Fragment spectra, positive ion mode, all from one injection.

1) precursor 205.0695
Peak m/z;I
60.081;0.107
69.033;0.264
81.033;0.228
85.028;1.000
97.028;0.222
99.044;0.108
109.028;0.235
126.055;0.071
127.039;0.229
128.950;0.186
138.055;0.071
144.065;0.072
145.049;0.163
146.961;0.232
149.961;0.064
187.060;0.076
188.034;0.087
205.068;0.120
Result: Ion formula C8H13O6+; adduct and structure open. Retention 0.3 min.

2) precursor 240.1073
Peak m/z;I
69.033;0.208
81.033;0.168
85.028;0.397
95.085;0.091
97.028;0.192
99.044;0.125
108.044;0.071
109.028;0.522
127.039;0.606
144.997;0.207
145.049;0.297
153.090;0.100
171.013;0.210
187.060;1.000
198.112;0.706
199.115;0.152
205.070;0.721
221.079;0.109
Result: Peaks explained: 205.070 C8H13O6+, 187.060 C8H11O5+. Likely formula C8H14O7 ([M+NH4]+, ion C8H18NO7+). Retention 0.4 min.

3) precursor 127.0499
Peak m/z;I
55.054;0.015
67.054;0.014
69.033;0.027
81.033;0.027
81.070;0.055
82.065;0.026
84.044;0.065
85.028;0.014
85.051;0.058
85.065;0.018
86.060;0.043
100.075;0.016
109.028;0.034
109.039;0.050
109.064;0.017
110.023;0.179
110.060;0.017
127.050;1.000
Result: Main product ions: 110.023 C5H4NO2+, 109.039 C5H5N2O+, 84.044 C4H6NO+. Likely formula C5H6N2O2 ([M+H]+, ion C5H7N2O2+). Retention 0.5 min.
Chance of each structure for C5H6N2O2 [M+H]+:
  Thymine, Cc1cnc(O)nc1O: 15%
  other: 85%

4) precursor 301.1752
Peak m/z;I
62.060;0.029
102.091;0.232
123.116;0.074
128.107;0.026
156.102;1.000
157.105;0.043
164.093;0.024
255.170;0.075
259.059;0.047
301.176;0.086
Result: Level 4: C14H24N2O5 | [M+H]+. Retention 0.7 min.

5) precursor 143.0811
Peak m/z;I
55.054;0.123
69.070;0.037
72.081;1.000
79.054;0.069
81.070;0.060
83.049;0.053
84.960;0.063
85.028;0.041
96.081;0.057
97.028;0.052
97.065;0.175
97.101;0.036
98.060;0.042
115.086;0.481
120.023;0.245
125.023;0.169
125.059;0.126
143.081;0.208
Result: Peaks explained: 115.086 C5H11N2O+, 83.049 C5H7O+, 72.081 C4H10N+, 55.054 C4H7+. Likely formula C6H10N2O2 ([M+H]+, ion C6H11N2O2+). Retention 0.8 min.
Chance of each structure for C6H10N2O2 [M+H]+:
  AC1LGXVR, CC(C)C1NC(=O)NC1=O: 24%
  other: 76%

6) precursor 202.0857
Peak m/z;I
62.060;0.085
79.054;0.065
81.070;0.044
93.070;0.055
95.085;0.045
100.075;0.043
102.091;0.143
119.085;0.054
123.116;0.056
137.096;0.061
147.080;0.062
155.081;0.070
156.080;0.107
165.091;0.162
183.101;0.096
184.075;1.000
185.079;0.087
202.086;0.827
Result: Precursor ion composition C12H12NO2+; no structure assigned. Retention 0.8 min.

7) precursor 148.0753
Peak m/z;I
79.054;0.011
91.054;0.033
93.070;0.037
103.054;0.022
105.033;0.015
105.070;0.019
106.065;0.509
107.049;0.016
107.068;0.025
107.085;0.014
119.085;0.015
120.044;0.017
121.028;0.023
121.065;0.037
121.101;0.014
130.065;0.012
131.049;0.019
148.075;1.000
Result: Fragment formulas: 121.065 C8H9O+, 106.065 C7H8N+, 93.070 C7H9+, 91.054 C7H7+. Ion formula C9H10NO+; adduct and structure open. Retention 0.9 min.

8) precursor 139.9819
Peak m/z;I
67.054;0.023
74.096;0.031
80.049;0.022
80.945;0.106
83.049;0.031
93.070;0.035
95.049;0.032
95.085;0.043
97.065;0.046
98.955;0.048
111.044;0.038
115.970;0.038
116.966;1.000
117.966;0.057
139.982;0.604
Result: Unassigned. Retention 1.0 min.

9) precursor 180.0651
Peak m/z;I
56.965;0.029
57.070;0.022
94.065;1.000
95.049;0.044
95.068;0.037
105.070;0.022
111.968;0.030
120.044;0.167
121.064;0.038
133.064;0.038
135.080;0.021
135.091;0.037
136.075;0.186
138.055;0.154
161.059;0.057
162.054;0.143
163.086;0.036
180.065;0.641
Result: Fragments: 136.075 C8H10NO+, 120.044 C7H6NO+, 94.065 C6H8N+. [M+H]+ of C9H9NO3. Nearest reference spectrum 4-Acetamidobenzoic acid, CC(=O)Nc1ccc(C(=O)O)cc1; the fit is partial, so an isomer is as likely. Belongs to Benzene and substituted derivatives. Retention 2.0 min.

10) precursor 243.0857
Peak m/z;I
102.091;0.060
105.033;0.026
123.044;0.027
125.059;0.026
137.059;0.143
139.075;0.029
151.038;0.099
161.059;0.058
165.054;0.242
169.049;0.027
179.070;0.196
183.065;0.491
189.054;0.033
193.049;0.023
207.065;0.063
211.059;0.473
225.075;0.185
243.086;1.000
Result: Likely formula C11H14O6 ([M+H]+, ion C11H15O6+). Retention 2.2 min.

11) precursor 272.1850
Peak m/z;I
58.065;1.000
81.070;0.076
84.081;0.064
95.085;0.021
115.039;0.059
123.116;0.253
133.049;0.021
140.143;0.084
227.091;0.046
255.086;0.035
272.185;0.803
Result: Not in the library, but it fragments like 2,2,6,6-Tetramethyl-4-piperidinyl methacrylate (C=C(C)C(=O)OC1CC(C)(C)NC(C)(C)C1) offset by +46.0055 = +CH2O2. Formula C14H25NO4, [M+H]+. Retention 2.3 min.

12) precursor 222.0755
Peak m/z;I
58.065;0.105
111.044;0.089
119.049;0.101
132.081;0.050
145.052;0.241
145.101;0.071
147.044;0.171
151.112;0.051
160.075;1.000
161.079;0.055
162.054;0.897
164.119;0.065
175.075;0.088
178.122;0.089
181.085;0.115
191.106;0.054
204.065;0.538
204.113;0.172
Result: Assigned ions: 204.065 C11H10NO3+, 162.054 C9H8NO2+, 160.075 C10H10NO+, 147.044 C9H7O2+, 119.049 C8H7O+, 58.065 C3H8N+. Likely formula C11H11NO4 ([M+H]+, ion C11H12NO4+). Retention 2.4 min.

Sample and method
Organism: Alternaria
Acquired on: Q Exactive
Time: 3 weeks
Extract: ethyl acetate
Material: fungal culture extract
Method: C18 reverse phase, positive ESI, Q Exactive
Data set: Chemical and Genetic Fungal Diversity
